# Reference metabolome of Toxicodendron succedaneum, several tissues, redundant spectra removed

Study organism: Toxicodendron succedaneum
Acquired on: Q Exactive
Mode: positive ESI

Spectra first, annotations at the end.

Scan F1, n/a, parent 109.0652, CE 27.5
{53.040,249 C4H5+ (C3H4O lost) | 55.019,41 C3H3O+ (C4H6 lost) | 55.055,103 C4H7+ (C3H2O lost) | 65.039,96 C5H5+ (C2H4O lost) | 67.055,999 C5H7+ (C2H2O lost) | 69.071,62 | 79.055,408 C6H7+ (CH2O lost) | 81.034,413 C5H5O+ (C2H4 lost) | 81.071,628 C6H9+ (CO lost) | 91.055,163 C7H7+ (H2O lost) | 94.042,159 C6H6O+• | 94.078,23 | 107.050,62 | 107.086,37 | 109.065,784 C7H9O+ precursor}
Scan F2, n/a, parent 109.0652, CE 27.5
{53.040,179 C4H5+ (C3H4O lost) | 55.019,73 C3H3O+ (C4H6 lost) | 55.055,56 C4H7+ (C3H2O lost) | 65.039,70 C5H5+ (C2H4O lost) | 66.047,12 | 67.055,549 C5H7+ (C2H2O lost) | 69.071,37 | 79.055,446 C6H7+ (CH2O lost) | 80.063,11 | 81.034,245 C5H5O+ (C2H4 lost) | 81.071,501 C6H9+ (CO lost) | 91.055,137 C7H7+ (H2O lost) | 94.042,35 | 107.049,14 | 107.086,26 | 109.065,999 C7H9O+ precursor}
Scan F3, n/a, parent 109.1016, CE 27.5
{53.040,90 C4H5+ (C4H8 lost) | 55.019,45 | 55.055,110 C4H7+ (C4H6 lost) | 65.039,62 C5H5+ (C3H8 lost) | 67.055,999 C5H7+ (C3H6 lost) | 69.071,67 C5H9+ (C3H4 lost) | 79.055,296 C6H7+ (C2H6 lost) | 81.034,147 | 81.071,490 C6H9+ (C2H4 lost) | 91.055,87 | 94.042,31 | 107.086,33 | 109.102,429 C8H13+ precursor}
Scan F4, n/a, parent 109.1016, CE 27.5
{53.040,49 C4H5+ (C4H8 lost) | 55.055,117 C4H7+ (C4H6 lost) | 65.039,45 C5H5+ (C3H8 lost) | 67.055,999 C5H7+ (C3H6 lost) | 69.071,64 C5H9+ (C3H4 lost) | 79.055,96 C6H7+ (C2H6 lost) | 81.034,53 | 81.071,329 C6H9+ (C2H4 lost) | 107.086,48 | 109.102,407 C8H13+ precursor}
Scan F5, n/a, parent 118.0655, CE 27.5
{51.024,113 C4H3+ (C4H5N lost) | 53.040,807 C4H5+ (C4H3N lost) | 55.019,44 | 55.055,31 | 58.066,24 | 72.082,57 | 76.934,37 | 77.039,218 C6H5+ (C2H3N lost) | 81.034,59 | 85.091,18 | 91.055,162 C7H7+ (HCN lost) | 95.050,743 | 98.043,18 | 103.054,20 | 105.045,363 | 118.066,999 C8H8N+ precursor}
Scan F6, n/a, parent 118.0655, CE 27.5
{53.039,25 C4H5+ (C4H3N lost) | 58.066,12 | 59.931,15 | 65.039,31 C5H5+ (C3H3N lost) | 72.082,45 | 76.934,119 | 91.055,472 C7H7+ (HCN lost) | 94.944,27 | 95.050,25 | 118.065,999 C8H8N+ precursor}
Scan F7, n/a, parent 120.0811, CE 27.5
{53.039,45 C4H5+ (C4H5N lost) | 65.039,50 | 74.061,22 | 77.039,22 | 79.055,37 C6H7+ (C2H3N lost) | 91.055,140 C7H7+ benzyl/tropylium | 92.050,20 | 92.058,75 | 93.070,191 C7H9+ (HCN lost) | 95.050,49 | 103.055,990 C8H7+ (NH3 lost) | 105.045,34 | 105.071,56 | 120.081,999}
Scan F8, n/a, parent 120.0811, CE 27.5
{53.039,56 C4H5+ (C4H5N lost) | 65.040,36 | 74.061,23 | 79.055,65 C6H7+ (C2H3N lost) | 91.055,165 C7H7+ (CH3N lost) | 92.050,36 | 92.058,81 | 93.070,247 C7H9+ (HCN lost) | 95.050,57 | 103.055,920 C8H7+ (NH3 lost) | 104.058,19 | 105.045,28 | 105.071,111 | 118.074,19 | 120.081,999 C8H10N+ precursor}
Scan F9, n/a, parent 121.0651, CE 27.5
{51.024,23 | 53.040,185 C4H5+ (C4H4O lost) | 65.039,36 | 77.039,43 C6H5+ (C2H4O lost) | 79.055,122 C6H7+ (C2H2O lost) | 81.034,24 | 91.055,672 C7H7+ (CH2O lost) | 93.070,999 C7H9+ (CO lost) | 95.050,210 C6H7O+ (C2H2 lost) | 103.055,131 C8H7+ (H2O lost) | 105.045,122 | 105.070,151 | 119.086,26 | 121.065,264 C8H9O+ precursor}
Scan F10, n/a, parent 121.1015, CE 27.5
{51.024,28 | 53.040,227 C4H5+ (C5H8 lost) | 55.019,31 | 55.055,71 C4H7+ (C5H6 lost) | 65.039,200 C5H5+ (C4H8 lost) | 67.055,48 C5H7+ (C4H6 lost) | 77.039,62 C6H5+ (C3H8 lost) | 79.055,616 C6H7+ (C3H6 lost) | 81.071,24 | 91.055,591 C7H7+ (C2H6 lost) | 93.071,874 C7H9+ (C2H4 lost) | 95.050,189 | 103.055,364 | 105.045,114 | 105.070,999 C8H9+ (CH4 lost) | 106.079,70 | 111.045,61 | 119.086,146 | 121.101,597 C9H13+ precursor}
Scan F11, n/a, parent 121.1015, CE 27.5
{53.040,170 C4H5+ (C5H8 lost) | 55.019,34 | 55.055,67 C4H7+ (C5H6 lost) | 65.039,198 C5H5+ (C4H8 lost) | 67.055,37 | 77.039,34 | 79.055,559 C6H7+ (C3H6 lost) | 81.071,25 | 91.055,430 C7H7+ (C2H6 lost) | 93.070,691 C7H9+ (C2H4 lost) | 95.050,166 | 103.055,301 | 105.045,90 | 105.070,999 C8H9+ (CH4 lost) | 106.079,79 | 111.045,50 | 119.086,161 | 121.101,567 C9H13+ precursor}
Scan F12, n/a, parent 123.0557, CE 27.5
{53.040,10 C4H5+ (C2H2N2O lost) | 78.035,38 C5H4N+ (CH3NO lost) | 80.050,437 C5H6N+ (HNCO lost) | 82.014,31 | 96.045,109 C5H6NO+ (HCN lost) | 100.025,49 | 101.009,35 | 106.029,29 C6H4NO+ (NH3 lost) | 118.035,13 | 119.019,60 | 123.056,999 C6H7N2O+ precursor}
Scan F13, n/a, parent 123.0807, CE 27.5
{53.040,61 C4H5+ (C4H6O lost) | 55.055,120 C4H7+ (C4H4O lost) | 57.071,64 C4H9+ (C4H2O lost) | 67.055,466 C5H7+ (C3H4O lost) | 69.071,29 | 79.055,250 C6H7+ (C2H4O lost) | 80.050,50 | 81.071,999 C6H9+ (C2H2O lost) | 93.071,109 C7H9+ (CH2O lost) | 95.050,103 C6H7O+ (C2H4 lost) | 95.086,527 C7H11+ (CO lost) | 96.045,32 | 105.070,121 C8H9+ (H2O lost) | 107.050,59 C7H7O+ (CH4 lost) | 108.058,306 C7H8O+• | 121.065,45 | 123.081,895 C8H11O+ precursor}
Scan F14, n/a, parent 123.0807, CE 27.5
{53.040,92 C4H5+ (C4H6O lost) | 55.019,28 | 55.055,141 C4H7+ (C4H4O lost) | 57.071,37 | 65.039,45 C5H5+ (C3H6O lost) | 67.055,554 C5H7+ (C3H4O lost) | 69.071,36 | 70.909,23 | 77.039,24 | 78.035,45 | 79.055,248 C6H7+ (C2H4O lost) | 80.050,440 | 81.034,25 | 81.071,999 C6H9+ (C2H2O lost) | 82.014,26 | 91.055,33 | 93.070,111 C7H9+ (CH2O lost) | 95.050,404 C6H7O+ (C2H4 lost) | 95.086,471 C7H11+ (CO lost) | 96.045,240 | 100.025,80 | 105.045,37 | 105.070,92 C8H9+ (H2O lost) | 106.029,29 | 107.050,46 C7H7O+ (CH4 lost) | 108.057,192 C7H8O+• | 112.040,23 | 118.035,44 | 121.065,33 | 123.081,696 C8H11O+ precursor}
Scan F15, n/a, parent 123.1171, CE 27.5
{53.040,61 C4H5+ (C5H10 lost) | 55.019,20 | 55.055,59 C4H7+ (C5H8 lost) | 57.071,45 C4H9+ (C5H6 lost) | 65.039,21 | 67.055,281 C5H7+ (C4H8 lost) | 69.071,26 | 77.039,20 | 78.035,38 | 79.055,226 C6H7+ (C3H8 lost) | 80.050,239 | 81.071,999 C6H9+ (C3H6 lost) | 82.015,22 | 93.070,36 | 95.050,258 | 95.086,223 C7H11+ (C2H4 lost) | 96.045,178 | 100.025,70 | 105.045,21 | 105.070,29 | 108.058,54 | 118.035,36 | 123.117,202 C9H15+ precursor}
Scan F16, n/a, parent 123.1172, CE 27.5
{53.039,31 | 55.055,47 C4H7+ (C5H8 lost) | 57.071,53 C4H9+ (C5H6 lost) | 67.055,168 C5H7+ (C4H8 lost) | 69.071,29 | 79.055,173 C6H7+ (C3H8 lost) | 80.050,92 | 81.071,999 C6H9+ (C3H6 lost) | 93.070,28 | 95.050,81 | 95.086,166 C7H11+ (C2H4 lost) | 96.045,64 | 100.025,22 | 123.117,212 C9H15+ precursor}
Scan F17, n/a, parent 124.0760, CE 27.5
{53.040,72 C4H5+ (C3H5NO lost) | 54.043,16 | 55.019,22 | 55.055,66 C4H7+ (C3H3NO lost) | 65.039,24 | 67.055,39 C5H7+ (C2H3NO lost) | 68.050,114 C4H6N+ (C3H4O lost) | 68.058,30 | 69.034,25 | 69.071,27 | 69.952,36 | 78.035,76 C5H4N+ (C2H6O lost) | 79.018,17 | 79.055,541 C6H7+ (CH3NO lost) | 80.050,285 C5H6N+ (C2H4O lost) | 81.058,630 | 81.071,221 C6H9+ (HNCO lost) | 82.066,42 C5H8N+ (C2H2O lost) | 82.074,76 | 83.050,21 | 94.066,73 C6H8N+ (CH2O lost) | 95.050,52 C6H7O+ (CH3N lost) | 96.045,799 C5H6NO+ (C2H4 lost) | 96.081,727 C6H10N+ (CO lost) | 97.029,102 | 97.048,19 | 97.066,19 | 101.009,134 | 101.026,24 | 105.046,17 | 106.066,267 C7H8N+ (H2O lost) | 107.050,26 | 109.053,24 | 112.040,176 | 119.019,554 | 124.076,999 C7H10NO+ precursor}
Scan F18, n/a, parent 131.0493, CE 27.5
{53.040,38 | 91.055,43 | 95.050,34 | 103.055,999 C8H7+ (CO lost) | 104.058,21 | 105.045,23 | 131.049,98 C9H7O+ precursor}

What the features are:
F1 (109.0652): Ion C7H9O+, likely [M+H]+ of C7H8O; structure open.
F2 (109.0652): Ion C7H9O+, likely [M+H]+ of C7H8O; structure open.
F3 (109.1016): The ion is C8H13+. (p = 1.00)
F4 (109.1016): The ion is C8H13+. (p = 1.00)
F5 (118.0655): The ion is C8H8N+. (p = 0.99)
F6 (118.0655): The ion is C8H8N+.
F7 (120.0811): Level 2: Phenylethanolamine | C8H11NO | [M+H-H2O]+ | NCC(O)c1ccccc1 Regioisomers cannot be ruled out by MS2. Compound class: Organonitrogen compounds.
F8 (120.0811): The ion is C8H10N+.
F9 (121.0651): The ion is C8H9O+. Likely class: Benzene and substituted derivatives.
F10 (121.1015): The ion is C9H13+.
Chance of each structure for C9H14O [M+H-H2O]+: 0.06 cyclonona-2,6-dien-1-ol, OC1C=CCCC=CCC1; 0.03 nona-3,5,7-trien-2-ol, CC=CC=CC=CC(C)O; 0.91 not listed
F11 (121.1015): The ion is C9H13+. (p = 0.96)
F12 (123.0557): Putatively Nicotinamide (C6H6N2O, [M+H]+): c1(C(N)=O)cccnc1 The isomer Isonicotinamide (NC(=O)c1ccncc1) fits about as well. (Organoheterocyclic compounds > Pyridines and derivatives)
F13 (123.0807): Ion C8H11O+, likely [M+H]+ of C8H10O; structure open. Likely class: Phenols. (p = 0.96).
Chance of each structure for C8H10O [M+H]+: 0.06 3,4-Xylenol, Cc1ccc(O)cc1C; 0.04 2-Methylbenzyl alcohol, Cc1ccccc1CO; 0.04 2,4-dimethylphenol, Cc1ccc(O)c(C)c1; 0.04 4-Ethylphenol, CCc1ccc(O)cc1; 0.04 2,6-Xylenol, Cc1cccc(C)c1O; 0.78 not listed
F14 (123.0807): Ion C8H11O+, likely [M+H]+ of C8H10O; structure open. Likely class: Phenols.
Chance of each structure for C8H10O [M+H]+: 0.06 3,4-Xylenol, Cc1ccc(O)cc1C; 0.04 2-Methylbenzyl alcohol, Cc1ccccc1CO; 0.04 2,4-dimethylphenol, Cc1ccc(O)c(C)c1; 0.04 4-Ethylphenol, CCc1ccc(O)cc1; 0.04 2,6-Xylenol, Cc1cccc(C)c1O; 0.78 not listed
F15 (123.1171): The ion is C9H15+. (p = 1.00)
F16 (123.1172): The ion is C9H15+. (p = 1.00)
F17 (124.0760): The ion is C7H10NO+. (p = 1.00)
F18 (131.0493): The ion is C9H7O+.
